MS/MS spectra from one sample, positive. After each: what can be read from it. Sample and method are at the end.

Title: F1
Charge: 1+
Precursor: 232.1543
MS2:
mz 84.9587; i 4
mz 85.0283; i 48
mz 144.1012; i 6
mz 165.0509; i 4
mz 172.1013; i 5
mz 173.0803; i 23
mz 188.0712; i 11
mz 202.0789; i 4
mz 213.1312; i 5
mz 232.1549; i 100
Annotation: [M+H]+ of CAR 4:0, C11H21NO4 (rule-based lipid annotation). Observed at 1.5 min.
Peak formulas, by exact mass: 232.1549 = precursor; 173.0803 = C8H13O4+; 144.1012 = C7H14NO2+; 85.0283 = C4H5O2+

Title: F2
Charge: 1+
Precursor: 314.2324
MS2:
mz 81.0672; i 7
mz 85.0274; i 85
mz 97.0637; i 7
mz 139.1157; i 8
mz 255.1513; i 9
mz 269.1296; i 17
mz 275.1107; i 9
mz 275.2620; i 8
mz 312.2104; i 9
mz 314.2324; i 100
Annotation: The ion is C17H32NO4+. Confidence 0.97. Observed at 4.4 min.
Peak formulas, by exact mass: 314.2324 = precursor; 97.0637 = C6H9O+; 85.0274 = C4H5O2+

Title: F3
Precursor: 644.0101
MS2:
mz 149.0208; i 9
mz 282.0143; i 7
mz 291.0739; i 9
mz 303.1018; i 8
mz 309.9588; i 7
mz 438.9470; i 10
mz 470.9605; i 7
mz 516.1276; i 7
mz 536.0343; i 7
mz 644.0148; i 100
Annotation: Not annotated. Observed at 0.6 min.

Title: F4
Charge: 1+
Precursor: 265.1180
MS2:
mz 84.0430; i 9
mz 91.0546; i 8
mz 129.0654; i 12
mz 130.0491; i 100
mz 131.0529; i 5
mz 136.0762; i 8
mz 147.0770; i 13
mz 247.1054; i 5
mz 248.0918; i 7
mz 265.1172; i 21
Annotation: [M+H]+ of Phenylacetylglutamine (C13H16N2O4); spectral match. c1ccccc1CC(=O)NC(CCC(N)=O)C(=O)O. Observed at 1.9 min.
Peak formulas, by exact mass: 265.1172 = precursor; 130.0491 = C5H8NO3+ (piece *C(CCC(N)=O)C(=O)O); 129.0654 = C5H9N2O2+; 91.0546 = C7H7+ benzyl/tropylium

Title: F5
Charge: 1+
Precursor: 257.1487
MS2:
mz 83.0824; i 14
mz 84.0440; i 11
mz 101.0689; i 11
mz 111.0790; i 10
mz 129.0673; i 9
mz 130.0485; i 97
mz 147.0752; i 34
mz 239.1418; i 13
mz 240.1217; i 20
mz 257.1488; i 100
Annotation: The ion is C12H21N2O4+. Confidence 0.97. Observed at 2.4 min.
Ranked candidates for C12H20N2O4 [M+H]+: N(2)-[(2E)-3-methylhex-2-enoyl]-glutamine, CCCC(C)=CC(=O)NC(CCC(N)=O)C(=O)O, p=0.30; 5-amino-2-(hept-2-enoylamino)-5-oxopentanoic acid, CCCCC=CC(=O)NC(CCC(N)=O)C(=O)O (in silico), p=0.05; not listed, p=0.65
Peak formulas, by exact mass: 257.1488 = precursor; 240.1217 = C12H18NO4+; 147.0752 = C5H11N2O3+; 130.0485 = C5H8NO3+; 111.0790 = C7H11O+; 84.0440 = C4H6NO+

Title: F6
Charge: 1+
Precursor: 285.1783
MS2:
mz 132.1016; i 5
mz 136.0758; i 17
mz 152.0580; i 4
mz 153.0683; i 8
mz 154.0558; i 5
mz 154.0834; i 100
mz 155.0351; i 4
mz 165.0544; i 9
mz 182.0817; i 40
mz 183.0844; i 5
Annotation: The ion is C12H26N2NaO4+. Confidence 0.95. Observed at 0.5 min.
Peak formulas, by exact mass: 154.0834 = C6H13NNaO2+; 136.0758 = C8H10NO+; 132.1016 = C6H14NO2+

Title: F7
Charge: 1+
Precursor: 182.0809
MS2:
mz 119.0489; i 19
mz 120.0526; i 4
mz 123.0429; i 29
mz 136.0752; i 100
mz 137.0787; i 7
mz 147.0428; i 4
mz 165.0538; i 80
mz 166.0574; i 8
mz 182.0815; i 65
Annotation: Putatively Tyrosine (C9H11NO3, [M+H]+): NC(Cc1ccc(O)cc1)C(=O)O. Class: Carboxylic acids and derivatives. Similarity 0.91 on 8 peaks. Observed at 0.4 min.
Peak formulas, by exact mass: 182.0815 = precursor; 165.0538 = C9H9O3+; 147.0428 = C9H7O2+; 136.0752 = C8H10NO+; 123.0429 = C7H7O2+; 119.0489 = C8H7O+

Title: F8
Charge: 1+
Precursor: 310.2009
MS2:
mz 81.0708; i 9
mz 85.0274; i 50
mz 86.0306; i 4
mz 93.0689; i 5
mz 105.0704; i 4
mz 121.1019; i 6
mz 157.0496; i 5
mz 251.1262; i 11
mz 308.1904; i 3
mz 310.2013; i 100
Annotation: [M+H]+ of CAR 10:3, C17H27NO4 (rule-based lipid annotation). Observed at 3.4 min.
Peak formulas, by exact mass: 310.2013 = precursor; 251.1262 = C14H19O4+; 157.0496 = C7H9O4+; 93.0689 = C7H9+; 85.0274 = C4H5O2+

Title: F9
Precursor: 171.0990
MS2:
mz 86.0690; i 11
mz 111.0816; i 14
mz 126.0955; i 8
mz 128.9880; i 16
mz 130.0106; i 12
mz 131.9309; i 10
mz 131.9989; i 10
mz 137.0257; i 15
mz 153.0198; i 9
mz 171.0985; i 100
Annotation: Not annotated. Observed at 2.6 min.

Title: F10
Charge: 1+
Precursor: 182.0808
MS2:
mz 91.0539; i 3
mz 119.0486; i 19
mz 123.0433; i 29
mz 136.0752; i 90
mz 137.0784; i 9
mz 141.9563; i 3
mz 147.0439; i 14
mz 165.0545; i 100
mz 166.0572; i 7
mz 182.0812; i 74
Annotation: Putatively Tyrosine (C9H11NO3, [M+H]+): NC(Cc1ccc(O)cc1)C(=O)O. Belongs to Carboxylic acids and derivatives. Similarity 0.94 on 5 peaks. Possibly an in-source product of F6. Observed at 0.5 min.
Peak formulas, by exact mass: 182.0812 = precursor; 165.0545 = C9H9O3+; 147.0439 = C9H7O2+; 136.0752 = C8H10NO+; 123.0433 = C7H7O2+; 119.0486 = C8H7O+

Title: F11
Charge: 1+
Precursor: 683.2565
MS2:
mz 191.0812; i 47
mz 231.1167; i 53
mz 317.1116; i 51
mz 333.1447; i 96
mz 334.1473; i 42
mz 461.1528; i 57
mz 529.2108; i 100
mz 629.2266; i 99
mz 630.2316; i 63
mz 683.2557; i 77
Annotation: Formula C28H36F2N8O10 ([M+H]+), rings plus double bonds: 14. No structure assigned. Observed at 4.3 min.
Peak formulas, by exact mass: 683.2557 = precursor; 630.2316 = C25H34F2N7O10+; 629.2266 = C28H31F2N8O7+

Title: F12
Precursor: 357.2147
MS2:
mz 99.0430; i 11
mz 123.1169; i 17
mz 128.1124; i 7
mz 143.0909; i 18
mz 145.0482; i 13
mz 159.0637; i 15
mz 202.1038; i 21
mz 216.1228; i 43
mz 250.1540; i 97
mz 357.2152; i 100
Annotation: No annotation. Observed at 2.8 min.

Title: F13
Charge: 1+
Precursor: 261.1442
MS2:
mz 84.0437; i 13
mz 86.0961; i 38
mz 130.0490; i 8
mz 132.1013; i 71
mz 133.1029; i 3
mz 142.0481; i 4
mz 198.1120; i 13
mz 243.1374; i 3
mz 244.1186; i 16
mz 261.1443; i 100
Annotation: [M+H]+, C11H20N2O5, CC(C)CC(N=C(O)CCC(N)C(=O)O)C(=O)O, gamma-Glutamylleucine [level 2] Stereochemistry is not determined. Class: Carboxylic acids and derivatives. Observed at 1.6 min.
Peak formulas, by exact mass: 261.1443 = precursor; 198.1120 = C10H16NO3+; 132.1013 = C6H14NO2+; 130.0490 = C5H8NO3+; 86.0961 = C5H12N+; 84.0437 = C4H6NO+

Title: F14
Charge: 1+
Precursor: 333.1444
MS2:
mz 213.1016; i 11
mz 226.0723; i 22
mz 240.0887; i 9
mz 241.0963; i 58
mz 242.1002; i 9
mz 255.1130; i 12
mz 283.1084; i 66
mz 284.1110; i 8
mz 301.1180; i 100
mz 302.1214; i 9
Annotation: C17H21N2O5+; most likely C17H20N2O5 as [M+H]+. No structure assigned. Confidence 0.96. Observed at 3.4 min.
Peak formulas, by exact mass: 301.1180 = C16H17N2O4+; 241.0963 = C14H13N2O2+; 226.0723 = C13H10N2O2+•; 213.1016 = C13H13N2O+

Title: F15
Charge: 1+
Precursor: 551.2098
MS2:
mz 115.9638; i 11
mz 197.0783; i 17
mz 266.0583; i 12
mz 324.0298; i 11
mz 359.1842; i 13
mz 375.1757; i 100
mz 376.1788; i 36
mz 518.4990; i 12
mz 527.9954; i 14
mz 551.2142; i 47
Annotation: The ion is C25H36NaO12+. Confidence 0.91. Observed at 4.1 min.
Peak formulas, by exact mass: 375.1757 = C19H28NaO6+; 359.1842 = C21H27O5+; 324.0298 = C10H12O12+•; 197.0783 = C8H14NaO4+

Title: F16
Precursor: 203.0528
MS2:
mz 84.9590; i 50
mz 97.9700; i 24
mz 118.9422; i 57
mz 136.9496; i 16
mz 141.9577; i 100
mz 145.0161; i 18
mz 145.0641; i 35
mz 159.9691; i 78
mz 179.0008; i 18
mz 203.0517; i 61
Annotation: No annotation. Observed at 0.9 min.

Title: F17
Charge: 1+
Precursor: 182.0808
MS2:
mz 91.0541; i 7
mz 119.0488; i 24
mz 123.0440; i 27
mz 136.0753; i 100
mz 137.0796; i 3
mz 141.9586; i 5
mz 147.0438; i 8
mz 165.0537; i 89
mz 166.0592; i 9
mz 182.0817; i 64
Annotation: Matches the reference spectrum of Tyrosine. Formula C9H11NO3, ion [M+H]+, structure NC(Cc1ccc(O)cc1)C(=O)O. Belongs to Organic acids and derivatives > Carboxylic acids and derivatives. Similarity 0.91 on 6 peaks. Observed at 0.4 min.
Peak formulas, by exact mass: 182.0817 = precursor; 165.0537 = C9H9O3+; 147.0438 = C9H7O2+; 136.0753 = C8H10NO+; 123.0440 = C7H7O2+; 119.0488 = C8H7O+; 91.0541 = C7H7+

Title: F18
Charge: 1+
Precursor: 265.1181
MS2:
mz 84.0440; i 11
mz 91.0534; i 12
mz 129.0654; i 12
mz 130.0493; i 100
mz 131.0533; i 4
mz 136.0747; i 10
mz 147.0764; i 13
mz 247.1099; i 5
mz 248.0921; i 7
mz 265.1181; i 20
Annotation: Putatively Phenylacetylglutamine (C13H16N2O4, [M+H]+): NC(=O)CCC(NC(=O)Cc1ccccc1)C(=O)O. Compound class: Organic acids and derivatives > Carboxylic acids and derivatives. Observed at 1.9 min.
Peak formulas, by exact mass: 265.1181 = precursor; 147.0764 = C5H11N2O3+ (piece *NC(CCC(N)=O)C(=O)O); 136.0747 = C8H10NO+ (piece *NC(=O)Cc1ccccc1); 130.0493 = C5H8NO3+ (piece *C(CCC(N)=O)C(=O)O); 129.0654 = C5H9N2O2+; 91.0534 = C7H7+ benzyl/tropylium; 84.0440 = C4H6NO+

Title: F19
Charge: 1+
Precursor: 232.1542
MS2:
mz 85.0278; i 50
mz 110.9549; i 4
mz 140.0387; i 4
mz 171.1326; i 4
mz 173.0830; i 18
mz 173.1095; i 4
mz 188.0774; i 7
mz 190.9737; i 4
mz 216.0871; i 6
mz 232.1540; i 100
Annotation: The ion is C11H22NO4+. Confidence 0.99. Observed at 1.5 min.
Peak formulas, by exact mass: 232.1540 = precursor; 85.0278 = C4H5O2+

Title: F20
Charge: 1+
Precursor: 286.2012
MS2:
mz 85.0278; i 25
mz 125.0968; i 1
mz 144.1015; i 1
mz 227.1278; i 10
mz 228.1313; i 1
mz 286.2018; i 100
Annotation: C15H27NO4, seen as [M+H]+: CAR 8:1. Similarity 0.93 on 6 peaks. Observed at 3.1 min.
Peak formulas, by exact mass: 286.2018 = precursor; 144.1015 = C7H14NO2+; 85.0278 = C4H5O2+

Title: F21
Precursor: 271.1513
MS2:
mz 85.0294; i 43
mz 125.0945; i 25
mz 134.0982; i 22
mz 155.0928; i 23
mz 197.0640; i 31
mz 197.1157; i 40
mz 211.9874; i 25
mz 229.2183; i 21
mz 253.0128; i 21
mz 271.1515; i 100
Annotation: No annotation. Observed at 2.5 min.

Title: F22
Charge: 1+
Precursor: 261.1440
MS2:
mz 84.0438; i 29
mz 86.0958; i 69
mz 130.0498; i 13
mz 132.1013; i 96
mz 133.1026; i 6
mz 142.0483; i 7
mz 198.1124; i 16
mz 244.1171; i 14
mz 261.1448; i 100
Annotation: [M+H]+, C11H20N2O5, CC(C)CC(N=C(O)CCC(N)C(=O)O)C(=O)O, gamma-Glutamylleucine [level 2] Isomers are not excluded. Compound class: Organic acids and derivatives > Carboxylic acids and derivatives. Observed at 1.7 min.
Peak formulas, by exact mass: 261.1448 = precursor; 244.1171 = C11H18NO5+; 198.1124 = C10H16NO3+; 142.0483 = C6H8NO3+; 132.1013 = C6H14NO2+; 130.0498 = C5H8NO3+; 86.0958 = C5H12N+; 84.0438 = C4H6NO+

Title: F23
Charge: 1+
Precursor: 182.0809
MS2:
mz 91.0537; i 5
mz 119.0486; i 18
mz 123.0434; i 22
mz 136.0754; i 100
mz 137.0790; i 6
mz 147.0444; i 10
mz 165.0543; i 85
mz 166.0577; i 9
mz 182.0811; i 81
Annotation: Tyrosine, C9H11NO3, [M+H]+, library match (level 2). SMILES NC(Cc1ccc(O)cc1)C(=O)O. (Organic acids and derivatives > Carboxylic acids and derivatives). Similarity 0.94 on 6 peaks. Observed at 0.5 min.
Peak formulas, by exact mass: 182.0811 = precursor; 165.0543 = C9H9O3+; 136.0754 = C8H10NO+; 123.0434 = C7H7O2+; 119.0486 = C8H7O+

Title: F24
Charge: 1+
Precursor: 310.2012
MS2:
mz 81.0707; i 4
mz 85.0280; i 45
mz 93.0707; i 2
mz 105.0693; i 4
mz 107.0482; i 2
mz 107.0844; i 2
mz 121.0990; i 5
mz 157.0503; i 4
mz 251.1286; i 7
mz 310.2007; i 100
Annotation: The ion is C17H28NO4+. Confidence 0.99. Observed at 3.5 min.
Peak formulas, by exact mass: 310.2007 = precursor; 107.0844 = C8H11+; 107.0482 = C7H7O+; 105.0693 = C8H9+; 85.0280 = C4H5O2+

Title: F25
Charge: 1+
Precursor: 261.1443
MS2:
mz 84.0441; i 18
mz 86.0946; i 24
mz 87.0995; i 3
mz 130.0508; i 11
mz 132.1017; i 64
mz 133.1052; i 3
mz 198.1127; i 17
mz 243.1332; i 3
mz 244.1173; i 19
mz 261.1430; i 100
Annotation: [M+H]+ of gamma-Glutamylleucine (C11H20N2O5); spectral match. CC(C)CC(N=C(O)CCC(N)C(=O)O)C(=O)O A positional isomer or stereoisomer could give the same spectrum. Compound class: Organic acids and derivatives > Carboxylic acids and derivatives. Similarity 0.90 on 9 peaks. Observed at 1.7 min.
Peak formulas, by exact mass: 261.1430 = precursor; 244.1173 = C11H18NO5+; 243.1332 = C11H19N2O4+; 132.1017 = C6H14NO2+; 84.0441 = C4H6NO+

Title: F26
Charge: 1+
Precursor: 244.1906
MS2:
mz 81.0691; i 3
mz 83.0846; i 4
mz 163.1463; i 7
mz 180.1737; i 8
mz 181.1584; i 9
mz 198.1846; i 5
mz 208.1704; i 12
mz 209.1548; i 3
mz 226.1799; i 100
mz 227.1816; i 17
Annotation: C13H26NO3+; most likely C13H25NO3 as [M+H]+. No structure assigned. Confidence 0.96. Observed at 4.4 min.
Peak formulas, by exact mass: 226.1799 = C13H24NO2+; 198.1846 = C12H24NO+; 181.1584 = C12H21O+; 180.1737 = C12H22N+

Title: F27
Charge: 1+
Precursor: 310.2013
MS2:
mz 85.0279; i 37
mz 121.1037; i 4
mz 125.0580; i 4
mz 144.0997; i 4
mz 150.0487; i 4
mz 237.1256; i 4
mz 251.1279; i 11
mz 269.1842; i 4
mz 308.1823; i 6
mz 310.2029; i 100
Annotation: Lipid: CAR 10:3 (C17H27NO4, [M+H]+). Double-bond position and branching are not determined. Observed at 3.8 min.
Peak formulas, by exact mass: 310.2029 = precursor; 85.0279 = C4H5O2+

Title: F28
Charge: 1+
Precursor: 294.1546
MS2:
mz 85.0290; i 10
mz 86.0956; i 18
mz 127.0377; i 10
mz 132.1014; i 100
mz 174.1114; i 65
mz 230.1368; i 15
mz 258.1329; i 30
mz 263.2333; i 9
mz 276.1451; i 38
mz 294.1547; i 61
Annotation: C12H24NO7+; most likely C12H23NO7 as [M+H]+. No structure assigned. Class: Carboxylic acids and derivatives. Confidence 0.95. Observed at 1.2 min.
Peak formulas, by exact mass: 294.1547 = precursor; 258.1329 = C12H20NO5+; 230.1368 = C11H20NO4+; 174.1114 = C8H16NO3+; 132.1014 = C6H14NO2+; 127.0377 = C6H7O3+; 86.0956 = C5H12N+

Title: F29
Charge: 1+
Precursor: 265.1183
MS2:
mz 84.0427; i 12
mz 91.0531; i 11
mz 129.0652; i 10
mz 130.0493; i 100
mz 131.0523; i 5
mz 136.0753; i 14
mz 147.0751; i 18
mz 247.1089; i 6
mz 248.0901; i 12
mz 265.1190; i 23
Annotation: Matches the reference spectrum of Phenylacetylglutamine. Formula C13H16N2O4, ion [M+H]+, structure NC(=O)CCC(NC(=O)Cc1ccccc1)C(=O)O. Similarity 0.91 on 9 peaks. Observed at 1.9 min.
Peak formulas, by exact mass: 265.1190 = precursor; 248.0901 = C13H14NO4+; 147.0751 = C5H11N2O3+ (piece *NC(CCC(N)=O)C(=O)O); 136.0753 = C8H10NO+ (piece *NC(=O)Cc1ccccc1); 130.0493 = C5H8NO3+ (piece *C(CCC(N)=O)C(=O)O); 129.0652 = C5H9N2O2+; 91.0531 = C7H7+ benzyl/tropylium

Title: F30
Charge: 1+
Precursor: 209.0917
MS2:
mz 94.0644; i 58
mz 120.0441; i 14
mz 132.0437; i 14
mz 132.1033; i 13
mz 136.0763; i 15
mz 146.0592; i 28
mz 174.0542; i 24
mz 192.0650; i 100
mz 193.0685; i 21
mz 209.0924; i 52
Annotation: Best structure, with high confidence: Kynurenine, Nc1ccccc1C(=O)CC(N)C(=O)O (C10H12N2O3, [M+H]+). Class: Organooxygen compounds. Confidence 0.93. Observed at 0.8 min.
Ranked candidates for C10H12N2O3 [M+H]+: Kynurenine, Nc1ccccc1C(=O)CC(N)C(=O)O, p=0.93; not listed, p=0.07
Peak formulas, by exact mass: 209.0924 = precursor; 192.0650 = C10H10NO3+; 174.0542 = C10H8NO2+; 146.0592 = C9H8NO+; 132.0437 = C8H6NO+; 120.0441 = C7H6NO+ (piece *C(=O)c1ccccc1N); 94.0644 = C6H8N+ (piece *c1ccccc1N)

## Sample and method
Species: Homo sapiens
Mass spectrometer: maXis 4G
Preparation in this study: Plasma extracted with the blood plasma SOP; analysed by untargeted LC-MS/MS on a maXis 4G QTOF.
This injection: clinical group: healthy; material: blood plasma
Project: Nobel twin study blood plasma
Accession: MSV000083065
